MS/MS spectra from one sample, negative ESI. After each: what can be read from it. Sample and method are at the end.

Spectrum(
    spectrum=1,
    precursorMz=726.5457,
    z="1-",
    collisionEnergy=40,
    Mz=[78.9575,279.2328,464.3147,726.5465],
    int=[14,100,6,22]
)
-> Likely formula C41H78NO7P ([M-H]-, ion C41H77NO7P-). Likely class: Glycerophospholipids. Confidence 0.98. Elutes at 12.1 min.
Peak formulas, by exact mass: 726.5465 C41H77NO7P- precursor | 464.3147 C23H47NO6P- | 279.2328 C18H31O2-

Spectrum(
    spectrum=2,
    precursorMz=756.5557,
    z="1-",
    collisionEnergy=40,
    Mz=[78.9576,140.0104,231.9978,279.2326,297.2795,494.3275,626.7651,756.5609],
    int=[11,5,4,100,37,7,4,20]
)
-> Lipid: PE 18:2_19:0 (C42H80NO8P, [M-H]-). Elutes at 12.2 min.
Peak formulas, by exact mass: 756.5609 C42H79NO8P- precursor | 297.2795 C19H37O2- | 279.2326 C18H31O2-

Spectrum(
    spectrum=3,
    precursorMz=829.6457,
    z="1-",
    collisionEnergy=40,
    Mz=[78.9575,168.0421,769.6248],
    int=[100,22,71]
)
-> SM 40:2;O2, C45H89N2O6P, [M+HCOO]-; sphingomyelin by its class-specific fragments. Elutes at 12.4 min.
Peak formulas, by exact mass: 168.0421 C4H11NO4P-

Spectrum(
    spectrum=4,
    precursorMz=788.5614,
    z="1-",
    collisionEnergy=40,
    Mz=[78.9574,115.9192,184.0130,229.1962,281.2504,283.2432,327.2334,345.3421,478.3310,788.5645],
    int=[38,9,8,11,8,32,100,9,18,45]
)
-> Likely formula C46H80NO7P ([M-H]-, ion C46H79NO7P-). Likely class: Glycerophospholipids. Confidence 0.92. Elutes at 12.5 min.
Peak formulas, by exact mass: 788.5645 C46H79NO7P- precursor | 327.2334 C22H31O2- | 283.2432 C21H31- | 229.1962 C17H25-

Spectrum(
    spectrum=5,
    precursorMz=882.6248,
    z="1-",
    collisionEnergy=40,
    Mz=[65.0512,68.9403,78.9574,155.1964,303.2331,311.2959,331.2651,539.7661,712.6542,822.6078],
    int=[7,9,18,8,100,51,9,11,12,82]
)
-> [M+HCOO]- of PC 40:4, C48H88NO8P. Confidence 0.95. Elutes at 12.6 min.
Peak formulas, by exact mass: 311.2959 C20H39O2- | 303.2331 C20H31O2-

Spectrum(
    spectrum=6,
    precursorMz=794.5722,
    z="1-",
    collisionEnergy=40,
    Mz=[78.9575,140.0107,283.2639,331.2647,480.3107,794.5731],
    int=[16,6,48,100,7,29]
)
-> Lipid: PE 18:0_22:4 (C45H82NO8P, [M-H]-). Double-bond positions are not determined. Elutes at 12.6 min.
Peak formulas, by exact mass: 794.5731 C45H81NO8P- precursor | 283.2639 C18H35O2- | 140.0107 C2H7NO4P-

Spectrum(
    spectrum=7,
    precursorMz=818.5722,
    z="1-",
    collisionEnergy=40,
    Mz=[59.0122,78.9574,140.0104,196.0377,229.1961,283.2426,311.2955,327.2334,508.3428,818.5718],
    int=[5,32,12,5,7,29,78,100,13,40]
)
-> [M-H]- of PE 20:0_22:6, C47H82NO8P (rule-based lipid annotation). Chain lengths come from the fragments; sn-positions and double-bond positions are open. Elutes at 12.7 min.
Peak formulas, by exact mass: 818.5718 C47H81NO8P- precursor | 508.3428 C32H46NO4- | 327.2334 C22H31O2- | 311.2955 C20H39O2- | 283.2426 C21H31- | 229.1961 C17H25- | 196.0377 C5H11NO5P- | 140.0104 C6H4O4-•

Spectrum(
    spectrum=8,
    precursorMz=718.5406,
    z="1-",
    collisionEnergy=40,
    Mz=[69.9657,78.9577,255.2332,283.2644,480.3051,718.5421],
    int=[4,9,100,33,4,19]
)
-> [M-H]- of PE 16:0_18:0, C39H78NO8P (rule-based lipid annotation). Elutes at 12.9 min.
Peak formulas, by exact mass: 718.5421 C39H77NO8P- precursor | 283.2644 C18H35O2- | 255.2332 C16H31O2-

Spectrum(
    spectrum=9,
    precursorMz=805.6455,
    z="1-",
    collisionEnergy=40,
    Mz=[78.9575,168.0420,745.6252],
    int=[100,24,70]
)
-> [M+HCOO]- of SM 38:0;O2, C43H89N2O6P (rule-based lipid annotation). Elutes at 13.0 min.
Peak formulas, by exact mass: 168.0420 C4H11NO4P-

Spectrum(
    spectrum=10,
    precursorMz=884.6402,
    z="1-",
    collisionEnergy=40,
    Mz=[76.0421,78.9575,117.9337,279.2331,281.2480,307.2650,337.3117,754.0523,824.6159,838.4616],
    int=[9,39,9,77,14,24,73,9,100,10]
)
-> Head-group and chain ions give phosphatidylcholine: PC 18:2_22:1, C48H90NO8P, [M+HCOO]-. Double-bond positions are not determined. Elutes at 13.0 min.
Peak formulas, by exact mass: 824.6159 C47H87NO8P- loss of C2H4O2 | 281.2480 C18H33O2- | 279.2331 C18H31O2-

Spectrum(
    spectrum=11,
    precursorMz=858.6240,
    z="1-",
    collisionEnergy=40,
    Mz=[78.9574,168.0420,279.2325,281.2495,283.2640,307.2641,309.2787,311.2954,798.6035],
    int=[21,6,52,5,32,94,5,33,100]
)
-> [M+HCOO]- of PC 38:2, C46H88NO8P (rule-based lipid annotation). Only the total of carbons and double bonds is known. Elutes at 13.0 min.
Peak formulas, by exact mass: 311.2954 C20H39O2- | 309.2787 C20H37O2- | 307.2641 C20H35O2- | 283.2640 C18H35O2- | 279.2325 C18H31O2- | 168.0420 C4H11NO4P-

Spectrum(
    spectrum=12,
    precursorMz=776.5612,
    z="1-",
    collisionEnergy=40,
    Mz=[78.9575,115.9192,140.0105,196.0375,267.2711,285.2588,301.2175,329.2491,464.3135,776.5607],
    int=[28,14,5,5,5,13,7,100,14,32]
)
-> Likely formula C45H80NO7P ([M-H]-, ion C45H79NO7P-). Likely class: Glycerophospholipids. Confidence 0.98. Elutes at 13.0 min.
Peak formulas, by exact mass: 776.5607 C45H79NO7P- precursor | 464.3135 C23H47NO6P- | 329.2491 C22H33O2- | 301.2175 C20H29O2- | 285.2588 C21H33- | 196.0375 C5H11NO5P-

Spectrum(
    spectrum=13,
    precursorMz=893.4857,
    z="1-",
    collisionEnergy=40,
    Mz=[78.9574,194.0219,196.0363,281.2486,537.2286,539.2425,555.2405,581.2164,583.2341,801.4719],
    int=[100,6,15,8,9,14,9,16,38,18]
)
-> No confident match or formula. Elutes at 13.0 min.

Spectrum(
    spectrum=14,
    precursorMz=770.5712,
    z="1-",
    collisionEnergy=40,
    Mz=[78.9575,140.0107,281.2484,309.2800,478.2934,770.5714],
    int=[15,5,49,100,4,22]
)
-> phosphatidylethanolamine; PE 18:1_20:1; C43H82NO8P; [M-H]-. Double-bond positions are not determined. Elutes at 13.1 min.
Peak formulas, by exact mass: 770.5714 C43H81NO8P- precursor | 478.2934 C23H45NO7P- | 309.2800 C20H37O2- | 281.2484 C18H33O2- | 140.0107 C2H7NO4P-

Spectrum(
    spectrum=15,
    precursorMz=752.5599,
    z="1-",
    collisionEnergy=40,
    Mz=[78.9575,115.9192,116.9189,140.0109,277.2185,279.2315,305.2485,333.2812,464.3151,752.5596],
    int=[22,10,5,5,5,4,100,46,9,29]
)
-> Likely formula C43H80NO7P ([M-H]-, ion C43H79NO7P-). Likely class: Glycerophospholipids. Confidence 0.95. Elutes at 13.1 min.
Peak formulas, by exact mass: 752.5596 C43H79NO7P- precursor | 464.3151 C23H47NO6P- | 305.2485 C20H33O2- | 279.2315 C18H31O2- | 140.0109 C2H7NO4P-

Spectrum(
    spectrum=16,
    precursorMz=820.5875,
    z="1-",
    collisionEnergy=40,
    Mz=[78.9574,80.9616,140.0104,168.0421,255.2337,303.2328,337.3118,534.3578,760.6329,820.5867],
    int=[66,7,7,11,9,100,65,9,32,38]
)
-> [M-H]- of PE 20:4_22:1, C47H84NO8P (rule-based lipid annotation). Chain lengths come from the fragments; sn-positions and double-bond positions are open. Elutes at 13.1 min.
Peak formulas, by exact mass: 820.5867 C47H83NO8P- precursor | 303.2328 C20H31O2- | 168.0421 C4H11NO4P-

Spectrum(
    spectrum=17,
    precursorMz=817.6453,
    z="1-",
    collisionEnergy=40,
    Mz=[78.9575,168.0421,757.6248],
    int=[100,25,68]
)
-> SM 39:1;O2, C44H89N2O6P, [M+HCOO]-; sphingomyelin by its class-specific fragments. Elutes at 13.1 min.
Peak formulas, by exact mass: 168.0421 C4H11NO4P-

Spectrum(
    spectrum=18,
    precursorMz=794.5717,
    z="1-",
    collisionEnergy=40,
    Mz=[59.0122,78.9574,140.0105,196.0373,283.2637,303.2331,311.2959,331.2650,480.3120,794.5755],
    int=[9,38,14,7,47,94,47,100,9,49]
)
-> Lipid: PE 40:4 (C45H82NO8P, [M-H]-). Elutes at 13.2 min.
Peak formulas, by exact mass: 794.5755 C45H81NO8P- precursor | 311.2959 C20H39O2- | 303.2331 C20H31O2- | 283.2637 C18H35O2- | 196.0373 C5H11NO5P- | 140.0105 C6H4O4-•

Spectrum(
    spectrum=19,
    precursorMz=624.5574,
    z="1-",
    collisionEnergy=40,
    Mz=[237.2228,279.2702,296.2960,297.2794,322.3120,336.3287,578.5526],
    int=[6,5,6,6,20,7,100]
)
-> The ion is C38H74NO5-. Likely class: Sphingolipids. Confidence 1.00. Elutes at 13.3 min.
Peak formulas, by exact mass: 578.5526 C37H72NO3- loss of CH2O2 | 297.2794 C19H37O2- | 296.2960 C19H38NO- | 237.2228 C16H29O-

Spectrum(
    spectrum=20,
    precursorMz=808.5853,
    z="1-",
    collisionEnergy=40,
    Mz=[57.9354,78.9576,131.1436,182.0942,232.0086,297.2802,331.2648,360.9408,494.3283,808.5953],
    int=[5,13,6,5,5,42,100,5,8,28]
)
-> Likely formula C46H84NO8P ([M-H]-, ion C46H83NO8P-). Likely class: Glycerophospholipids. Confidence 0.96. Elutes at 13.3 min.
Peak formulas, by exact mass: 297.2802 C19H37O2- | 182.0942 C6H17NO3P- | 131.1436 C8H19O-

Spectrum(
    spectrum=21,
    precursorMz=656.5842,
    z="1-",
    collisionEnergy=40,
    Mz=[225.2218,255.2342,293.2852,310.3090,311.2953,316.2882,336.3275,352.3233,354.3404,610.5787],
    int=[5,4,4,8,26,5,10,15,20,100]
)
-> The ion is C39H78NO6-. Likely class: Sphingolipids. Confidence 1.00. Elutes at 13.3 min.
Peak formulas, by exact mass: 610.5787 C38H76NO4- loss of CH2O2 | 336.3275 C22H42NO- | 311.2953 C20H39O2- | 293.2852 C20H37O- | 225.2218 C15H29O-

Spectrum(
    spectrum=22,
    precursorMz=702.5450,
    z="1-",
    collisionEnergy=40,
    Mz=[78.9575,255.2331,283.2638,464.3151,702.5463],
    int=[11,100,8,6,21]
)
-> Likely formula C39H78NO7P ([M-H]-, ion C39H77NO7P-). Likely class: Glycerophospholipids. Confidence 0.99. Elutes at 13.3 min.
Peak formulas, by exact mass: 702.5463 C39H77NO7P- precursor | 464.3151 C23H47NO6P- | 283.2638 C18H35O2- | 255.2331 C16H31O2-

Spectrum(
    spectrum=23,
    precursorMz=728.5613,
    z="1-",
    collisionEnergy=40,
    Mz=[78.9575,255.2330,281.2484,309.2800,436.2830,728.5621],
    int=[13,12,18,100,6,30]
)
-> [M-H]- of PE O-36:2, C41H80NO7P. Confidence 0.96. Elutes at 13.4 min.
Peak formulas, by exact mass: 728.5621 C41H79NO7P- precursor | 436.2830 C21H43NO6P- | 309.2800 C20H37O2- | 281.2484 C18H33O2- | 255.2330 C16H31O2-

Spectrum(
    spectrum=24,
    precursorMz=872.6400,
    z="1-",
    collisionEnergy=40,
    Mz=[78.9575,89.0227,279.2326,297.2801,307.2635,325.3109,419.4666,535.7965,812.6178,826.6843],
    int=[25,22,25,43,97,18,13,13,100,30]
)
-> Lipid: PC 39:2 (C47H90NO8P, [M+HCOO]-). Elutes at 13.4 min.
Peak formulas, by exact mass: 812.6178 C46H87NO8P- loss of C2H4O2 | 325.3109 C21H41O2- | 307.2635 C20H35O2- | 297.2801 C19H37O2- | 279.2326 C18H31O2-

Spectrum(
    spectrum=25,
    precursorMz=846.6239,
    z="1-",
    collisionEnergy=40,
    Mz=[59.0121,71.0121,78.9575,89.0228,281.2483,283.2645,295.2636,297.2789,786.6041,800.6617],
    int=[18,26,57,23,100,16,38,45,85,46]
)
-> Level 3: PC 37:1 | C45H88NO8P | [M+HCOO]-. Only the total of carbons and double bonds is known. Elutes at 13.4 min.
Peak formulas, by exact mass: 297.2789 C19H37O2- | 295.2636 C19H35O2- | 283.2645 C18H35O2- | 281.2483 C18H33O2-

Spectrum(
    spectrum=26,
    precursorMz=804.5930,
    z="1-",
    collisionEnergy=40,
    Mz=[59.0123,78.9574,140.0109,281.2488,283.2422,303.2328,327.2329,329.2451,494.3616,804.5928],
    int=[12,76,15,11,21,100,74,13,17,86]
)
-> Likely formula C47H84NO7P ([M-H]-, ion C47H83NO7P-). Likely class: Glycerophospholipids. Confidence 0.96. Elutes at 13.4 min.
Peak formulas, by exact mass: 804.5928 C47H83NO7P- precursor | 494.3616 C25H53NO6P- | 327.2329 C22H31O2- | 303.2328 C20H31O2- | 283.2422 C21H31- | 281.2488 C18H33O2- | 140.0109 C2H7NO4P-

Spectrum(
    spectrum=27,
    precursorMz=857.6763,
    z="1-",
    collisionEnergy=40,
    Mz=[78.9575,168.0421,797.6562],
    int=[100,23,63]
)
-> SM 42:2;O2, C47H93N2O6P, [M+HCOO]-; sphingomyelin by its class-specific fragments. Elutes at 13.4 min.
Peak formulas, by exact mass: 168.0421 C4H11NO4P-

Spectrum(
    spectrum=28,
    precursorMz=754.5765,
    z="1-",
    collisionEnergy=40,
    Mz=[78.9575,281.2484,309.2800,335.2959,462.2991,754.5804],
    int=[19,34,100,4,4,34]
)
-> Likely formula C43H82NO7P ([M-H]-, ion C43H81NO7P-). Likely class: Glycerophospholipids. Confidence 0.96. Elutes at 13.4 min.
Peak formulas, by exact mass: 754.5804 C43H81NO7P- precursor | 462.2991 C23H45NO6P- | 335.2959 C22H39O2- | 309.2800 C20H37O2- | 281.2484 C18H33O2-

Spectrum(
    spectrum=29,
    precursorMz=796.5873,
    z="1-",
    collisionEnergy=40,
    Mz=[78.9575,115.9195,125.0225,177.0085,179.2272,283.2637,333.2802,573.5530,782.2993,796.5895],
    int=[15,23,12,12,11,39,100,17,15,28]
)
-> The ion is C45H83NO8P-. Likely class: Glycerophospholipids. Confidence 0.97. Elutes at 13.5 min.
Peak formulas, by exact mass: 796.5895 C45H83NO8P- precursor | 333.2802 C22H37O2- | 283.2637 C18H35O2-

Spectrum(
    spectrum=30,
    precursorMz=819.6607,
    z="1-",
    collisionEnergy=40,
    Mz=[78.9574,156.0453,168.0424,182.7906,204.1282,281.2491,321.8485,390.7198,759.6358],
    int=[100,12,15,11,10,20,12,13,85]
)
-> Lipid: SM 39:0;O2 (C44H91N2O6P, [M+HCOO]-). Only the total of carbons and double bonds is known. Elutes at 13.5 min.
Peak formulas, by exact mass: 759.6358 C43H88N2O6P- loss of C2H4O2 | 281.2491 C18H33O2- | 168.0424 C4H11NO4P- | 156.0453 C10H6NO-

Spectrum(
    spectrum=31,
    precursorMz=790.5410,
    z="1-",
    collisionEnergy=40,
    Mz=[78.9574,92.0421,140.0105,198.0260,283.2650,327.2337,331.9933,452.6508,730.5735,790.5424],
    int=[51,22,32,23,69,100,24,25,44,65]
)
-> [M-H]- of PE 18:0_22:6, C45H78NO8P (rule-based lipid annotation). Chain lengths come from the fragments; sn-positions and double-bond positions are open. Elutes at 13.5 min.
Peak formulas, by exact mass: 790.5424 C45H77NO8P- precursor | 140.0105 C6H4O4-•

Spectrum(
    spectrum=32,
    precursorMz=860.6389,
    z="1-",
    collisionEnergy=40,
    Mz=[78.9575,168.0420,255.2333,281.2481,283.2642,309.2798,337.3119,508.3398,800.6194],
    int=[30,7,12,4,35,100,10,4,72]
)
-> [M+HCOO]- of PC 18:0_20:1, C46H90NO8P (rule-based lipid annotation). Elutes at 13.5 min.
Peak formulas, by exact mass: 508.3398 C25H51NO7P- | 309.2798 C20H37O2- | 283.2642 C18H35O2- | 281.2481 C18H33O2- | 255.2333 C16H31O2- | 168.0420 C4H11NO4P-

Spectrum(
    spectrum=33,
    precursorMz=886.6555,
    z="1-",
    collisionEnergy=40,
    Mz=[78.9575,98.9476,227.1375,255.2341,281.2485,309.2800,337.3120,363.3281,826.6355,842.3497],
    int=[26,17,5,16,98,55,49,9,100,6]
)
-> Lipid: PC 40:2 (C48H92NO8P, [M+HCOO]-). Elutes at 13.6 min.
Peak formulas, by exact mass: 309.2800 C20H37O2- | 281.2485 C18H33O2-

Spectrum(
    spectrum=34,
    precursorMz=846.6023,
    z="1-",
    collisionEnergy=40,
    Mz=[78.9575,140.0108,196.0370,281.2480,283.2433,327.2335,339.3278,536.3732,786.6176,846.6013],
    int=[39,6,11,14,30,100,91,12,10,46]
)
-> Head-group and chain ions give phosphatidylethanolamine: PE 22:0_22:6, C49H86NO8P, [M-H]-. Elutes at 13.6 min.
Peak formulas, by exact mass: 846.6013 C49H85NO8P- precursor | 536.3732 C34H50NO4- | 283.2433 C21H31- | 281.2480 C18H33O2- | 196.0370 C5H11NO5P- | 140.0108 C2H7NO4P-

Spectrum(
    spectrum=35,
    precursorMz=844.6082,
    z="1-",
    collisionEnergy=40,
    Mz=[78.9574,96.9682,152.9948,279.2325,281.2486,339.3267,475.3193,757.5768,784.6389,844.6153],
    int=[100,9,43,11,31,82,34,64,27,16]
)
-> Head-group and chain ions give phosphatidylserine: PS 18:1_22:0, C46H88NO10P, [M-H]-. Elutes at 13.6 min.
Peak formulas, by exact mass: 844.6153 C46H87NO10P- precursor | 475.3193 C25H48O6P- | 339.3267 C22H43O2- | 281.2486 C18H33O2- | 279.2325 C18H31O2- | 152.9948 C3H6O5P-

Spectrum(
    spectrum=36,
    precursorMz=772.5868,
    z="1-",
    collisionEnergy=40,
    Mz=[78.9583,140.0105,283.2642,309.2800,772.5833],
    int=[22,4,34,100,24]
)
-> Lipid: PE 18:0_20:1 (C43H84NO8P, [M-H]-). Chain lengths come from the fragments; sn-positions and double-bond positions are open. Elutes at 13.7 min.
Peak formulas, by exact mass: 772.5833 C43H83NO8P- precursor | 309.2800 C20H37O2- | 283.2642 C18H35O2- | 78.9583 O3P-

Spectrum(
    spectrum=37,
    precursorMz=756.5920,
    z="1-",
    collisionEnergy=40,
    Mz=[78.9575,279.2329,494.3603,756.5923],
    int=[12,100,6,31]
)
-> Likely formula C43H84NO7P ([M-H]-, ion C43H83NO7P-). Likely class: Glycerophospholipids. Confidence 0.98. Elutes at 13.7 min.
Peak formulas, by exact mass: 756.5923 C43H83NO7P- precursor | 494.3603 C25H53NO6P- | 279.2329 C18H31O2-

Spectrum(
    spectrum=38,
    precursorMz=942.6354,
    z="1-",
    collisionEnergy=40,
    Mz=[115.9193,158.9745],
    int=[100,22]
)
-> No annotation. Elutes at 13.7 min.

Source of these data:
Organism or sample type: Mus musculus
MS platform: Thermo Q Exactive Plus Orbitrap
Sample: method: negative ion mode, reversed phase C18; time: 2 weeks post-surgery; genotype: Fgf21 floxed control (wild type); material: heart; treatment: transverse aortic constriction
Dataset: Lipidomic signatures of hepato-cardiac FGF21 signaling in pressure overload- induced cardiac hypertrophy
